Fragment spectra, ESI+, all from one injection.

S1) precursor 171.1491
Very strong (> 70 %) | 100.1125 [C6H14N+ (C3H5NO lost)]
Medium (10–30 %) | 171.1486 [precursor]
Weak (≤ 10 %) | 128.1436 [C8H18N+ (HNCO lost)] 153.1021 111.0442 89.0715 112.0760 86.0970 154.1222 84.0813
Interpretation: C9H19N2O+; most likely C9H18N2O as [M+H]+. No structure assigned. Class: Carboxylic acids and derivatives. Observed at 0.5 min.
Possible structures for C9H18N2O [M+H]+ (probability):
  2-amino-N-cyclohexylpropanamide, CC(N)C(=O)NC1CCCCC1, p=28%
  other, p=72%

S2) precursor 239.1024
Very strong (> 70 %) | 239.1027 [precursor]
Medium (10–30 %) | 211.1079 [C10H15N2O3+ (CO lost)]
Weak (≤ 10 %) | 193.0983 [C10H13N2O2+ (CH2O2 lost)] 221.0943 153.0659 [C7H9N2O2+ (C4H6O2 lost)] 221.1289 181.0978 [C9H13N2O2+ (C2H2O2 lost)] 161.0960 176.0703 [C10H10NO2+ (CH5NO2 lost)] 195.1126 [C10H15N2O2+ (CO2 lost)] 193.1348 177.1025 [C10H13N2O+ (CH2O3 lost)] 119.0854 [C9H11+] 84.9600 151.0869 [C8H11N2O+ (C3H4O3 lost)] 167.1178 [C9H15N2O+ (C2O3 lost)] 123.0810 [C8H11O+] 153.1028 [C8H13N2O+ (C3H2O3 lost)] 177.1394 165.0898 151.0759 [C9H11O2+ (C2H4N2O2 lost)] 93.0702 [C7H9+]
Interpretation: Tentative composition C11H15N2O4+. Observed at 1.4 min.

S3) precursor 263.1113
Very strong (> 70 %) | 263.1107 [precursor]
Medium (10–30 %) | 137.0686 [C5H10N2NaO+]
Weak (≤ 10 %) | 123.0529 [C4H8N2NaO+] 163.0477 [C6H8N2NaO2+] 149.0321 [C5H6N2NaO2+] 246.1131 217.1229 175.1120 245.0940 245.1274 171.1165 203.1064 145.1015 157.1017 219.1501 246.0885 85.0290 [C4H5O2+] 81.0706 [C6H9+] 245.1529 199.1124 147.1164 232.0960
Interpretation: Ion formula C10H16N4NaO3+; adduct and structure open. Another ion of the same compound would help confirm this. Observed at 1.7 min.

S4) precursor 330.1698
Very strong (> 70 %) | 330.1708 [precursor]
Medium (10–30 %) | 146.0599 [C9H8NO+]
Weak (≤ 10 %) | 147.0677 [C9H9NO+•] 162.0553 [C9H8NO2+] 312.1603 [C19H22NO3+ (H2O lost)] 163.0629 [C9H9NO2+•] 240.9222 286.1461 306.8680 134.0601 [C8H8NO+] 113.8428 313.1260 153.1170 126.9997 76.0572 107.0485 [C7H7O+]
Interpretation: Ion formula C19H24NO4+; adduct and structure open. Observed at 2.3 min.

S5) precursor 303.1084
Very strong (> 70 %) | 113.0348 [C4H5N2O2+]
Strong (30–70 %) | 208.0715 [C9H10N3O3+ (C5H5NO lost)] 96.0448 [C5H6NO+]
Weak (≤ 10 %) | 95.0244 114.0552
Interpretation: Formula only (level 4): C14H14N4O4, [M+H]+. Observed at 2.4 min.

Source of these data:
Source given for the study: environmental samples
Mass spectrometer: Q Exactive
Preparation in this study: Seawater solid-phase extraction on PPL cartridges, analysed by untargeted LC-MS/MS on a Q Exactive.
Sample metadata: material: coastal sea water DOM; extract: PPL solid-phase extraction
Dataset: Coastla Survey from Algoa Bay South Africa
